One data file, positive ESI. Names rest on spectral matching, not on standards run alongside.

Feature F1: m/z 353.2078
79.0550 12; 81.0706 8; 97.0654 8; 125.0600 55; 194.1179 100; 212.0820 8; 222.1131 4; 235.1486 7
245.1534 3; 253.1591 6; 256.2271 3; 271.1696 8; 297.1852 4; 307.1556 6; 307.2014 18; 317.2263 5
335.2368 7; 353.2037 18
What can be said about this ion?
Likely formula C18H28N2O5 ([M+H]+, ion C18H29N2O5+). Class: Carboxylic acids and derivatives. Confidence 0.93. RT 335 s.
Peak formulas, by exact mass: 79.0550 C6H7+; 81.0706 C6H9+; 97.0654 C6H9O+; 125.0600 C7H9O2+; 194.1179 C11H16NO2+; 222.1131 C12H16NO3+; 307.1556 C17H23O5+ (loss of CH6N2); 307.2014 C17H27N2O3+ (loss of CH2O2); 353.2037 C18H29N2O5+ precursor

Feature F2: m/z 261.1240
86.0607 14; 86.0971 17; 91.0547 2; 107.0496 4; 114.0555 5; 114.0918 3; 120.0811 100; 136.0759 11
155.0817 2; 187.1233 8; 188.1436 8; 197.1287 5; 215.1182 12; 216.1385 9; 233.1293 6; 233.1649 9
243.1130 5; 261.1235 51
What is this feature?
Likely formula C14H16N2O3 ([M+H]+, ion C14H17N2O3+). Class: Carboxylic acids and derivatives. Confidence 0.96. RT 342 s.
Peak formulas, by exact mass: 86.0607 C4H8NO+; 86.0971 C5H12N+; 107.0496 C7H7O+; 114.0555 C5H8NO2+; 120.0811 C8H10N+; 136.0759 C8H10NO+; 187.1233 C12H15N2+ (loss of C2H2O3); 215.1182 C13H15N2O+ (loss of CH2O2); 233.1293 C13H17N2O2+ (loss of CO); 243.1130 C14H15N2O2+ (loss of H2O); 261.1235 C14H17N2O3+ precursor
Ranked candidates for C14H16N2O3 [M+H]+: cyclo(Phe-4-Hyp), O=C1C(Cc2ccccc2)N=C(O)C2CC(O)CN12, p=0.26; cyclo(-L-Phe-D-6-Hyp), O=C1C(Cc2ccccc2)N=C(O)C2(O)CCCN12, p=0.10; 3S-hydroxylcyclo(S-Pro-S-Phe), O=C1NC(Cc2ccccc2)C(=O)N2C(O)CCC12, p=0.04; other, p=0.60

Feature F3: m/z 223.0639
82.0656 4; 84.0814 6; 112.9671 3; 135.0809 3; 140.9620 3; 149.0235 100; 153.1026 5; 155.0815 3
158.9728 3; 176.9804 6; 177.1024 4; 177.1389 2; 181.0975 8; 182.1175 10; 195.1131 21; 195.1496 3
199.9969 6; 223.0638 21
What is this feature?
No annotation. RT 337 s.

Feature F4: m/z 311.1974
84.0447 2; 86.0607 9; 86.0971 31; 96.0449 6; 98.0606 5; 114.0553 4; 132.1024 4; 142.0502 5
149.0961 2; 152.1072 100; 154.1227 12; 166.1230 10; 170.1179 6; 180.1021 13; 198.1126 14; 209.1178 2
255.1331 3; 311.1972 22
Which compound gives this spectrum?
Ion formula C16H27N2O4+; adduct and structure open. Class: Carboxylic acids and derivatives. Confidence 0.98. RT 337 s.
Peak formulas, by exact mass: 86.0607 C4H8NO+; 86.0971 C5H12N+; 96.0449 C5H6NO+; 98.0606 C5H8NO+; 132.1024 C6H14NO2+; 142.0502 C6H8NO3+; 152.1072 C9H14NO+; 154.1227 C9H16NO+; 166.1230 C10H16NO+; 170.1179 C9H16NO2+; 180.1021 C10H14NO2+; 198.1126 C10H16NO3+; 311.1972 C16H27N2O4+ precursor

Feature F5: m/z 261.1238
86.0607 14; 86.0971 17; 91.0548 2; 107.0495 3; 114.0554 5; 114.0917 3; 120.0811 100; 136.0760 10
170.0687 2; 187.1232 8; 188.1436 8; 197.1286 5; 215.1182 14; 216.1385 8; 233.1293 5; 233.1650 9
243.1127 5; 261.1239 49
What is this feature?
Ion formula C14H17N2O3+; adduct and structure open. Class: Carboxylic acids and derivatives. Confidence 1.00. RT 336 s.
Peak formulas, by exact mass: 86.0607 C4H8NO+; 86.0971 C5H12N+; 114.0554 C5H8NO2+; 120.0811 C8H10N+; 136.0760 C8H10NO+; 187.1232 C12H15N2+ (loss of C2H2O3); 215.1182 C13H15N2O+ (loss of CH2O2); 233.1293 C13H17N2O2+ (loss of CO); 243.1127 C14H15N2O2+ (loss of H2O); 261.1239 C14H17N2O3+ precursor

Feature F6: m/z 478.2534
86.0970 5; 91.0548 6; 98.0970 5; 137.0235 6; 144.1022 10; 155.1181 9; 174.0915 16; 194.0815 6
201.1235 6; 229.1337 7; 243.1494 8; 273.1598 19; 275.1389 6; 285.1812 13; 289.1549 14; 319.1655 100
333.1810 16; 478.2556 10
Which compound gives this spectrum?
Likely formula C24H35N3O7 ([M+H]+, ion C24H36N3O7+). Class: Carboxylic acids and derivatives. Confidence 0.92. RT 341 s.
Peak formulas, by exact mass: 86.0970 C5H12N+; 91.0548 C7H7+; 98.0970 C6H12N+; 137.0235 C7H5O3+; 144.1022 C7H14NO2+; 155.1181 C8H15N2O+; 174.0915 C11H12NO+; 194.0815 C10H12NO3+; 201.1235 C9H17N2O3+; 229.1337 C14H17N2O+; 243.1494 C15H19N2O+; 273.1598 C16H21N2O2+; 275.1389 C15H19N2O3+; 285.1812 C14H25N2O4+; 289.1549 C16H21N2O3+; 319.1655 C17H23N2O4+; 333.1810 C18H25N2O4+; 478.2556 C24H36N3O7+ precursor

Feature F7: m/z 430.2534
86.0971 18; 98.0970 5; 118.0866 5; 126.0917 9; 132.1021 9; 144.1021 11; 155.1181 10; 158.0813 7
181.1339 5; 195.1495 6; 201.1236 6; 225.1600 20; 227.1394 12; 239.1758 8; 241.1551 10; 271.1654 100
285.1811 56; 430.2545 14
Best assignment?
Likely formula C20H35N3O7 ([M+H]+, ion C20H36N3O7+). Class: Carboxylic acids and derivatives. Confidence 0.98. RT 341 s.
Peak formulas, by exact mass: 86.0971 C5H12N+; 98.0970 C6H12N+; 118.0866 C5H12NO2+; 126.0917 C7H12NO+; 132.1021 C6H14NO2+; 144.1021 C7H14NO2+; 155.1181 C8H15N2O+; 158.0813 C7H12NO3+; 181.1339 C10H17N2O+; 195.1495 C11H19N2O+; 201.1236 C9H17N2O3+; 225.1600 C12H21N2O2+; 227.1394 C11H19N2O3+; 239.1758 C13H23N2O2+; 241.1551 C12H21N2O3+; 271.1654 C13H23N2O4+; 285.1811 C14H25N2O4+; 430.2545 C20H36N3O7+ precursor

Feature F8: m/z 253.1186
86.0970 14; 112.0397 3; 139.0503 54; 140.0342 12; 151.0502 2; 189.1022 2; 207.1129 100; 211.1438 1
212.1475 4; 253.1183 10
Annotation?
Likely formula C12H16N2O4 ([M+H]+, ion C12H17N2O4+). Class: Carboxylic acids and derivatives. Confidence 0.96. RT 334 s.
Peak formulas, by exact mass: 86.0970 C5H12N+; 139.0503 C6H7N2O2+; 140.0342 C6H6NO3+; 207.1129 C11H15N2O2+ (loss of CH2O2); 253.1183 C12H17N2O4+ precursor
Ranked candidates for C12H16N2O4 [M+H]+: CCC(C)C(NC(=O)c1ncccc1O)C(=O)O, p=0.16; other, p=0.84

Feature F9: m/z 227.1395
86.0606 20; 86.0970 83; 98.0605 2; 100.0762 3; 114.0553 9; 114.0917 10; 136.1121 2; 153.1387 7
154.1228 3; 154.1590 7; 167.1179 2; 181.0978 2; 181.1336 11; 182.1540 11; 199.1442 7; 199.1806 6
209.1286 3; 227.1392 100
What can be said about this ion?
Ion formula C11H19N2O3+; adduct and structure open. Confidence 1.00. RT 345 s.
Peak formulas, by exact mass: 86.0606 C4H8NO+; 86.0970 C5H12N+; 114.0553 C5H8NO2+; 114.0917 C6H12NO+; 153.1387 C9H17N2+ (loss of C2H2O3); 181.1336 C10H17N2O+ (loss of CH2O2); 199.1442 C10H19N2O2+ (loss of CO); 209.1286 C11H17N2O2+ (loss of H2O); 227.1392 C11H19N2O3+ precursor

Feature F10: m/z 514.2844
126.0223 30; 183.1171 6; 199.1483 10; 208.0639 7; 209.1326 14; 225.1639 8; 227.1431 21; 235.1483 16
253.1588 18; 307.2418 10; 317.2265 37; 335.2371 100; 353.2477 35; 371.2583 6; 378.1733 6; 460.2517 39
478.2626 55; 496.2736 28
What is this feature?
Ion formula C26H44NO7S+; adduct and structure open. Confidence 1.00. RT 334 s.
Peak formulas, by exact mass: 126.0223 C2H8NO3S+; 183.1171 C14H15+; 199.1483 C15H19+; 208.0639 C7H14NO4S+; 209.1326 C16H17+; 225.1639 C17H21+; 227.1431 C16H19O+; 235.1483 C18H19+; 253.1588 C18H21O+; 307.2418 C23H31+; 317.2265 C24H29+; 335.2371 C24H31O+; 353.2477 C24H33O2+; 371.2583 C24H35O3+; 460.2517 C26H38NO4S+ (loss of 3 H2O); 478.2626 C26H40NO5S+ (loss of 2 H2O); 496.2736 C26H42NO6S+ (loss of H2O)

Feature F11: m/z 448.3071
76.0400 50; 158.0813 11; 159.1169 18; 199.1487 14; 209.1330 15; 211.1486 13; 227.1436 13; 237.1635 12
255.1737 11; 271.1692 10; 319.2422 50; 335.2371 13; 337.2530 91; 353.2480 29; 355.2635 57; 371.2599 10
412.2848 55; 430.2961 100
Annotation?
Ion formula C26H42NO5+; adduct and structure open. Confidence 1.00. RT 341 s.
Peak formulas, by exact mass: 76.0400 C2H6NO2+; 158.0813 C7H12NO3+; 159.1169 C12H15+; 199.1487 C15H19+; 209.1330 C16H17+; 211.1486 C16H19+; 227.1436 C16H19O+; 237.1635 C18H21+; 271.1692 C18H23O2+; 319.2422 C24H31+; 335.2371 C24H31O+; 337.2530 C24H33O+; 353.2480 C24H33O2+ (loss of C2H9NO3); 355.2635 C24H35O2+ (loss of C2H7NO3); 371.2599 C24H35O3+ (loss of C2H7NO2); 412.2848 C26H38NO3+ (loss of 2 H2O); 430.2961 C26H40NO4+ (loss of H2O)

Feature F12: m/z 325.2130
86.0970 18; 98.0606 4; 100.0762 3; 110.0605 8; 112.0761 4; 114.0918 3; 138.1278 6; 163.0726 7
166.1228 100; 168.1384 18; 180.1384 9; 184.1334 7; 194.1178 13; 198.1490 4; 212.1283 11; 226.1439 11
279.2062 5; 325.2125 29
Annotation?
Ion formula C17H29N2O4+; adduct and structure open. Class: Carboxylic acids and derivatives. Confidence 0.99. RT 335 s.
Peak formulas, by exact mass: 86.0970 C5H12N+; 110.0605 C6H8NO+; 138.1278 C9H16N+; 166.1228 C10H16NO+; 168.1384 C10H18NO+; 180.1384 C11H18NO+; 184.1334 C10H18NO2+; 194.1178 C11H16NO2+; 198.1490 C11H20NO2+; 212.1283 C11H18NO3+; 226.1439 C12H20NO3+ (loss of C5H9NO); 279.2062 C16H27N2O2+ (loss of CH2O2); 325.2125 C17H29N2O4+ precursor

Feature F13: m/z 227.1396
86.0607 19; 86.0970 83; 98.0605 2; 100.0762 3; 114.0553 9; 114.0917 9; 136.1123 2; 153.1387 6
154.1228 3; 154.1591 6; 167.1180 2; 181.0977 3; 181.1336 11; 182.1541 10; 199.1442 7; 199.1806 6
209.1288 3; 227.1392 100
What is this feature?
Ion formula C11H19N2O3+; adduct and structure open. Class: Carboxylic acids and derivatives. Confidence 1.00. RT 351 s.
Peak formulas, by exact mass: 86.0607 C4H8NO+; 86.0970 C5H12N+; 114.0553 C5H8NO2+; 114.0917 C6H12NO+; 153.1387 C9H17N2+ (loss of C2H2O3); 181.1336 C10H17N2O+ (loss of CH2O2); 199.1442 C10H19N2O2+ (loss of CO); 209.1288 C11H17N2O2+ (loss of H2O); 227.1392 C11H19N2O3+ precursor

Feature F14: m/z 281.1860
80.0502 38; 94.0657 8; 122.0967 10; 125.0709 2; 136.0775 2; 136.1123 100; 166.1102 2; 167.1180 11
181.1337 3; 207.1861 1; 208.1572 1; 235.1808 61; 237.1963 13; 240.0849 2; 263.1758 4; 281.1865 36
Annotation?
Ion formula C15H25N2O3+; adduct and structure open. Confidence 0.99. RT 358 s.
Peak formulas, by exact mass: 80.0502 C5H6N+; 94.0657 C6H8N+; 122.0967 C8H12N+; 136.1123 C9H14N+; 167.1180 C9H15N2O+; 235.1808 C14H23N2O+ (loss of CH2O2); 237.1963 C14H25N2O+ (loss of CO2); 281.1865 C15H25N2O3+ precursor

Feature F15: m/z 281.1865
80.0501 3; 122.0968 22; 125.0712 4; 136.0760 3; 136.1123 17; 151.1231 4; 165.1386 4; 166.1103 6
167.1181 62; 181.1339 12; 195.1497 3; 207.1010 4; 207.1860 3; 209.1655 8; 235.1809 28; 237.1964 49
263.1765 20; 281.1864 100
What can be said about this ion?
Ion formula C15H25N2O3+; adduct and structure open. Confidence 0.99. RT 350 s.
Peak formulas, by exact mass: 80.0501 C5H6N+; 122.0968 C8H12N+; 125.0712 C6H9N2O+; 136.0760 C8H10NO+; 136.1123 C9H14N+; 151.1231 C9H15N2+; 165.1386 C10H17N2+; 167.1181 C9H15N2O+; 181.1339 C10H17N2O+; 195.1497 C11H19N2O+ (loss of C4H6O2); 207.1010 C12H15O3+ (loss of C3H10N2); 207.1860 C13H23N2+ (loss of C2H2O3); 209.1655 C12H21N2O+ (loss of C3H4O2); 235.1809 C14H23N2O+ (loss of CH2O2); 237.1964 C14H25N2O+ (loss of CO2); 263.1765 C15H23N2O2+ (loss of H2O); 281.1864 C15H25N2O3+ precursor

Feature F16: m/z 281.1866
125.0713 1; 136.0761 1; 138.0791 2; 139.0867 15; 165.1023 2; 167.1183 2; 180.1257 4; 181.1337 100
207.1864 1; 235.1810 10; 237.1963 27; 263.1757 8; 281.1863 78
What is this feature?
Ion formula C15H25N2O3+; adduct and structure open. Confidence 0.99. RT 333 s.
Peak formulas, by exact mass: 139.0867 C7H11N2O+; 181.1337 C10H17N2O+; 235.1810 C14H23N2O+ (loss of CH2O2); 237.1963 C14H25N2O+ (loss of CO2); 263.1757 C15H23N2O2+ (loss of H2O); 281.1863 C15H25N2O3+ precursor

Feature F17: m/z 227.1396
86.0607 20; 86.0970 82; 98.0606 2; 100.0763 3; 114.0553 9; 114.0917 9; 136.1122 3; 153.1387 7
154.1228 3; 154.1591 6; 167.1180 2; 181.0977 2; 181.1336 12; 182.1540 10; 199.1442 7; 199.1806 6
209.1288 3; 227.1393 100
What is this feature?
Ion formula C11H19N2O3+; adduct and structure open. Class: Carboxylic acids and derivatives. Confidence 1.00. RT 340 s.
Peak formulas, by exact mass: 86.0607 C4H8NO+; 86.0970 C5H12N+; 114.0553 C5H8NO2+; 114.0917 C6H12NO+; 153.1387 C9H17N2+ (loss of C2H2O3); 181.1336 C10H17N2O+ (loss of CH2O2); 199.1442 C10H19N2O2+ (loss of CO); 209.1288 C11H17N2O2+ (loss of H2O); 227.1393 C11H19N2O3+ precursor

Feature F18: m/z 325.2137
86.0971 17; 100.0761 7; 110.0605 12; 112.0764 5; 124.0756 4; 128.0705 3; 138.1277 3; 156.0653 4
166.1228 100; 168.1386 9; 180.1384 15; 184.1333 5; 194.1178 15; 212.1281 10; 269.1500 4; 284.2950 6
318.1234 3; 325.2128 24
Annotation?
Ion formula C17H29N2O4+; adduct and structure open. Confidence 0.99. RT 347 s.
Peak formulas, by exact mass: 86.0971 C5H12N+; 100.0761 C5H10NO+; 110.0605 C6H8NO+; 112.0764 C6H10NO+; 124.0756 C7H10NO+; 166.1228 C10H16NO+; 168.1386 C10H18NO+; 180.1384 C11H18NO+; 184.1333 C10H18NO2+; 194.1178 C11H16NO2+; 212.1281 C11H18NO3+; 269.1500 C13H21N2O4+ (loss of C4H8); 325.2128 C17H29N2O4+ precursor

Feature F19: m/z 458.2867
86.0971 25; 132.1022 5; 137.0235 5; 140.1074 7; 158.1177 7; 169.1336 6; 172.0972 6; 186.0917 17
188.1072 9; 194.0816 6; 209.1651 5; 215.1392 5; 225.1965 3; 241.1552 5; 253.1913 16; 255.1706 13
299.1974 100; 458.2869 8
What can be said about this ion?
Likely formula C22H39N3O7 ([M+H]+, ion C22H40N3O7+). Class: Carboxylic acids and derivatives. Confidence 0.79. RT 351 s.
Peak formulas, by exact mass: 86.0971 C5H12N+; 132.1022 C6H14NO2+; 137.0235 C7H5O3+; 140.1074 C8H14NO+; 158.1177 C8H16NO2+; 169.1336 C9H17N2O+; 172.0972 C8H14NO3+; 186.0917 C12H12NO+; 188.1072 C12H14NO+; 194.0816 C10H12NO3+; 209.1651 C12H21N2O+; 215.1392 C10H19N2O3+; 241.1552 C12H21N2O3+; 253.1913 C14H25N2O2+; 255.1706 C13H23N2O3+; 299.1974 C15H27N2O4+; 458.2869 C22H40N3O7+ precursor

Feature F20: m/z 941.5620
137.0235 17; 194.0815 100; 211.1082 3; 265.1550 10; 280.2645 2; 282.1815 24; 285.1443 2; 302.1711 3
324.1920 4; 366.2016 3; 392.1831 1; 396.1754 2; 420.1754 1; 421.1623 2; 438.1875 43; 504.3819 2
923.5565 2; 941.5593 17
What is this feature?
No annotation. RT 337 s.

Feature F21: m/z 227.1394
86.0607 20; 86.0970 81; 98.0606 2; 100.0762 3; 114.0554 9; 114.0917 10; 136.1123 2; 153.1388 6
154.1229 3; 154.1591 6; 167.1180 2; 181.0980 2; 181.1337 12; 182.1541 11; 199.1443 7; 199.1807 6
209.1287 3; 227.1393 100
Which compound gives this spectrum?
Likely formula C11H18N2O3 ([M+H]+, ion C11H19N2O3+). Class: Carboxylic acids and derivatives. Confidence 0.86. RT 357 s.
Peak formulas, by exact mass: 86.0607 C4H8NO+; 86.0970 C5H12N+; 114.0554 C5H8NO2+; 114.0917 C6H12NO+; 153.1388 C9H17N2+ (loss of C2H2O3); 181.1337 C10H17N2O+ (loss of CH2O2); 199.1443 C10H19N2O2+ (loss of CO); 209.1287 C11H17N2O2+ (loss of H2O); 227.1393 C11H19N2O3+ precursor
Ranked candidates for C11H18N2O3 [M+H]+: cyclo(L-Leu-L-4-Hyp), CC(C)CC1NC(=O)C2CC(O)CN2C1=O, p=0.15; CC(C)CC1NC(=O)C2C(O)CCN2C1=O, p=0.11; CCC(C)C1NC(=O)C2CC(O)CN2C1=O, p=0.06; CCC(C)C1NC(=O)C2C(O)CCN2C1=O, p=0.04; CC(C)CC1N=C(O)C2CCC(O)N2C1=O, p=0.03; other, p=0.61

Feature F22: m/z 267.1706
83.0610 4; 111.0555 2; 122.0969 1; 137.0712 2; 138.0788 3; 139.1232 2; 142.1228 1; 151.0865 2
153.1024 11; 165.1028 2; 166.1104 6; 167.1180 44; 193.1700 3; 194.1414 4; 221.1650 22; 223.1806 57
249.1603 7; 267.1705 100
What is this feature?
Ion formula C14H23N2O3+; adduct and structure open. Class: Diazines. Confidence 0.99. RT 336 s.
Peak formulas, by exact mass: 83.0610 C4H7N2+; 137.0712 C7H9N2O+; 153.1024 C8H13N2O+; 165.1028 C9H13N2O+; 166.1104 C9H14N2O+•; 167.1180 C9H15N2O+; 193.1700 C12H21N2+ (loss of C2H2O3); 221.1650 C13H21N2O+ (loss of CH2O2); 223.1806 C13H23N2O+ (loss of CO2); 249.1603 C14H21N2O2+ (loss of H2O); 267.1705 C14H23N2O3+ precursor

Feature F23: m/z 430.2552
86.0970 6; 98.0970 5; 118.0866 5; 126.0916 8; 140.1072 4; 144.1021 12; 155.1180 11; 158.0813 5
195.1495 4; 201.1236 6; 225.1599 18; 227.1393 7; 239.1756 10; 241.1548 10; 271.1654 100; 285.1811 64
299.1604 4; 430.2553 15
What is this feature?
Likely formula C20H35N3O7 ([M+H]+, ion C20H36N3O7+). Class: Carboxylic acids and derivatives. Confidence 0.98. RT 349 s.
Peak formulas, by exact mass: 86.0970 C5H12N+; 98.0970 C6H12N+; 118.0866 C5H12NO2+; 126.0916 C7H12NO+; 140.1072 C8H14NO+; 144.1021 C7H14NO2+; 155.1180 C8H15N2O+; 158.0813 C7H12NO3+; 195.1495 C11H19N2O+; 201.1236 C9H17N2O3+; 225.1599 C12H21N2O2+; 227.1393 C11H19N2O3+; 239.1756 C13H23N2O2+; 241.1548 C12H21N2O3+; 271.1654 C13H23N2O4+; 285.1811 C14H25N2O4+; 299.1604 C14H23N2O5+; 430.2553 C20H36N3O7+ precursor

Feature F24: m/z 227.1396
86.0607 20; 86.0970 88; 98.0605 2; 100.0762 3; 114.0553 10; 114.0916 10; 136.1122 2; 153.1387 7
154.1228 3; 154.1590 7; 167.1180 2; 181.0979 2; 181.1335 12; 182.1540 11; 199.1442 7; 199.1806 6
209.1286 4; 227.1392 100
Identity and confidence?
Ion formula C11H19N2O3+; adduct and structure open. Class: Carboxylic acids and derivatives. Confidence 1.00. RT 334 s.
Peak formulas, by exact mass: 86.0607 C4H8NO+; 86.0970 C5H12N+; 114.0553 C5H8NO2+; 114.0916 C6H12NO+; 153.1387 C9H17N2+ (loss of C2H2O3); 181.1335 C10H17N2O+ (loss of CH2O2); 199.1442 C10H19N2O2+ (loss of CO); 209.1286 C11H17N2O2+ (loss of H2O); 227.1392 C11H19N2O3+ precursor

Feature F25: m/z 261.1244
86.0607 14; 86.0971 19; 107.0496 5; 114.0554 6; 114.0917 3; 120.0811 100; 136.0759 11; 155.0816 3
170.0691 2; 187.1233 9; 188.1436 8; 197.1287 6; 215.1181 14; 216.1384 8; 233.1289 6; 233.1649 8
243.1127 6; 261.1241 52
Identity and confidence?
Likely formula C14H16N2O3 ([M+H]+, ion C14H17N2O3+). Class: Carboxylic acids and derivatives. Confidence 0.96. RT 349 s.
Peak formulas, by exact mass: 86.0607 C4H8NO+; 86.0971 C5H12N+; 107.0496 C7H7O+; 114.0554 C5H8NO2+; 120.0811 C8H10N+; 136.0759 C8H10NO+; 187.1233 C12H15N2+ (loss of C2H2O3); 215.1181 C13H15N2O+ (loss of CH2O2); 233.1289 C13H17N2O2+ (loss of CO); 243.1127 C14H15N2O2+ (loss of H2O); 261.1241 C14H17N2O3+ precursor
Ranked candidates for C14H16N2O3 [M+H]+: cyclo(Phe-4-Hyp), O=C1C(Cc2ccccc2)N=C(O)C2CC(O)CN12, p=0.26; cyclo(-L-Phe-D-6-Hyp), O=C1C(Cc2ccccc2)N=C(O)C2(O)CCCN12, p=0.10; 3S-hydroxylcyclo(S-Pro-S-Phe), O=C1NC(Cc2ccccc2)C(=O)N2C(O)CCC12, p=0.04; other, p=0.60

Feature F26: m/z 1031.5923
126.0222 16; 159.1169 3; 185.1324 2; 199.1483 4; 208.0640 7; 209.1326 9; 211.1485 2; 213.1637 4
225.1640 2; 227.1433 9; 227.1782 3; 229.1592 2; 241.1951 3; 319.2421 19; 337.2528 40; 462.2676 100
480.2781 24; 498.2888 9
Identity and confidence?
Ion formula C52H91N2O14S2+; adduct and structure open. Class: Steroids and steroid derivatives. Confidence 1.00. RT 359 s.
Peak formulas, by exact mass: 126.0222 C2H8NO3S+; 208.0640 C7H14NO4S+; 227.1433 C16H19O+; 462.2676 C26H40NO4S+; 480.2781 C26H42NO5S+; 498.2888 C26H44NO6S+
Ranked candidates for C26H45NO7S [2M+H]+: Taurocholic acid, CC(CCC(=O)NCCS(=O)(=O)O)C1CCC2C3C(O)CC4CC(O)CCC4(C)C3CC(O)C12C, p=0.30; other, p=0.70

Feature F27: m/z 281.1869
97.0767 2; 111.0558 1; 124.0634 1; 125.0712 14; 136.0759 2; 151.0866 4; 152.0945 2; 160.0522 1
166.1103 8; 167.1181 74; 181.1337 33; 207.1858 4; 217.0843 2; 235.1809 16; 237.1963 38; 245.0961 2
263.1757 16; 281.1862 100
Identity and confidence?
Ion formula C15H25N2O3+; adduct and structure open. Confidence 0.99. RT 339 s.
Peak formulas, by exact mass: 125.0712 C6H9N2O+; 151.0866 C8H11N2O+; 166.1103 C9H14N2O+•; 167.1181 C9H15N2O+; 181.1337 C10H17N2O+; 207.1858 C13H23N2+ (loss of C2H2O3); 235.1809 C14H23N2O+ (loss of CH2O2); 237.1963 C14H25N2O+ (loss of CO2); 263.1757 C15H23N2O2+ (loss of H2O); 281.1862 C15H25N2O3+ precursor

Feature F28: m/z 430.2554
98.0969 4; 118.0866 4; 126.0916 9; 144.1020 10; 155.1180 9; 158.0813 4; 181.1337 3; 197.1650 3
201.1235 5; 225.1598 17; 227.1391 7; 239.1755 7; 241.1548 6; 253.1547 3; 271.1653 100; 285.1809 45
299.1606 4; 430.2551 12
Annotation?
Likely formula C20H35N3O7 ([M+H]+, ion C20H36N3O7+). Class: Carboxylic acids and derivatives. Confidence 0.98. RT 344 s.
Peak formulas, by exact mass: 98.0969 C6H12N+; 126.0916 C7H12NO+; 144.1020 C7H14NO2+; 155.1180 C8H15N2O+; 201.1235 C9H17N2O3+; 225.1598 C12H21N2O2+; 227.1391 C11H19N2O3+; 239.1755 C13H23N2O2+; 241.1548 C12H21N2O3+; 271.1653 C13H23N2O4+; 285.1809 C14H25N2O4+; 430.2551 C20H36N3O7+ precursor

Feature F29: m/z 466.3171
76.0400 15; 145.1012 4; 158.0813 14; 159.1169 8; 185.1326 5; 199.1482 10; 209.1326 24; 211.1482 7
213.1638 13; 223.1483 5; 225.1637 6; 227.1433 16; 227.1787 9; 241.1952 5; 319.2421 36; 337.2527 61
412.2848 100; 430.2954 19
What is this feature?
Neutral formula C26H43NO6 ([M+H]+); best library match glycocholic acid, SMILES CC(CCC(=O)NCC(=O)O)C1CCC2C3C(O)CC4CC(O)CCC4(C)C3CC(O)C12C. RT 332 s.
Peak formulas, by exact mass: 76.0400 C2H6NO2+; 145.1012 C11H13+; 158.0813 C7H12NO3+; 159.1169 C12H15+; 185.1326 C14H17+; 199.1482 C15H19+; 209.1326 C16H17+; 211.1482 C16H19+; 213.1638 C16H21+; 223.1483 C17H19+; 225.1637 C17H21+; 227.1433 C16H19O+; 241.1952 C18H25+; 319.2421 C24H31+; 337.2527 C24H33O+; 412.2848 C26H38NO3+ (loss of 3 H2O); 430.2954 C26H40NO4+ (loss of 2 H2O)

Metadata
Source: Alteromonas
Acquired on: Q Exactive
This injection: medium: iron-free medium; genotype: wild type; extract: PPL SPE, not acidified
Data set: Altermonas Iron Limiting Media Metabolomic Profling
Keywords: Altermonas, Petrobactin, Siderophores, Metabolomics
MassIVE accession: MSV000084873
